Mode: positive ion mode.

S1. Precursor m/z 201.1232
strong (>30%): 201.123 [C9H17N2O3+ precursor]
medium (5-30%): 183.113 [C9H15N2O2+ (H2O lost)] 165.102 [C9H13N2O+ (2 H2O lost)] 153.102 [C8H13N2O+ (CH4O2 lost)] 139.087 [C7H11N2O+ (C2H6O2 lost)] 86.097 [C5H12N+] 84.081 [C5H10N+] 72.081 [C4H10N+]
weak (<5%): 183.077 121.076 [C7H9N2+ (C2H8O3 lost)]
-> Ion formula C9H17N2O3+; adduct and structure open. tR 16 s.

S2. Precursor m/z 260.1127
strong (>30%): 242.102 [C11H16NO5+ (H2O lost)] 224.092 [C11H14NO4+ (2 H2O lost)] 152.071 [C8H10NO2+]
medium (5-30%): 260.109 254.951 241.118 236.941 206.081 [C11H12NO3+ (3 H2O lost)] 142.948 138.055 [C7H8NO2+]
-> Ion C11H18NO6+, likely [M+H]+ of C11H17NO6; structure open. tR 17 s.

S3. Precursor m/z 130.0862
strong (>30%): 130.086 [C6H12NO2+ precursor] 84.081 [C5H10N+ (CH2O2 lost)] 84.044 [C4H6NO+ (C2H6O lost)] 70.065 [C4H8N+ (C2H4O2 lost)]
medium (5-30%): 114.091 98.984 72.081 [C4H10N+ (C2H2O2 lost)]
weak (<5%): 85.084 83.060 72.045
-> Ion formula C6H12NO2+; adduct and structure open. tR 19 s.

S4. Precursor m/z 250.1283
strong (>30%): 232.118 [C10H18NO5+ (H2O lost)] 70.065 [C4H8N+]
medium (5-30%): 250.127 [C10H20NO6+ precursor] 231.142 214.107 [C10H16NO4+ (2 H2O lost)] 196.096 [C10H14NO3+ (3 H2O lost)] 195.113 130.086 [C6H12NO2+] 112.075 [C6H10NO+] 101.060 [C5H9O2+]
-> Ion C10H20NO6+, likely [M+H]+ of C10H19NO6; structure open. tR 21 s.

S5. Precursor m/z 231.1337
strong (>30%): 231.134 [C10H19N2O4+ precursor]
medium (5-30%): 186.112 [C9H16NO3+ (CH3NO lost)] 168.102 [C9H14NO2+ (CH5NO2 lost)] 130.086 [C6H12NO2+] 112.076 [C6H10NO+] 101.060 [C5H9O2+] 100.076 [C5H10NO+] 96.044 [C5H6NO+] 86.096 [C5H12N+] 84.081 [C5H10N+]
-> Ion formula C10H19N2O4+; adduct and structure open. tR 23 s.

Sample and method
Organism or sample type: Homo sapiens
Mass spectrometer: Q Exactive
Preparation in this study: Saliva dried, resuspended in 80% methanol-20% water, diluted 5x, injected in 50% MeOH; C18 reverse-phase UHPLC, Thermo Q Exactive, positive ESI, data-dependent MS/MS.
This injection: extract: 80% methanol; time: waking; material: saliva
Project: SEED - Saliva Dataset
Repository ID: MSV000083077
